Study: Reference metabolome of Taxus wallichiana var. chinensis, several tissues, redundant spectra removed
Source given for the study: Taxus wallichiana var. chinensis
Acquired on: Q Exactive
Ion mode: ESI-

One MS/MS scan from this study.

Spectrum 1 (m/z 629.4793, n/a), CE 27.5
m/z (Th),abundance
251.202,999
Ion formula C39H65O6-; adduct and structure open.
Fragment ions: m/z 251.202 C16H27O2-
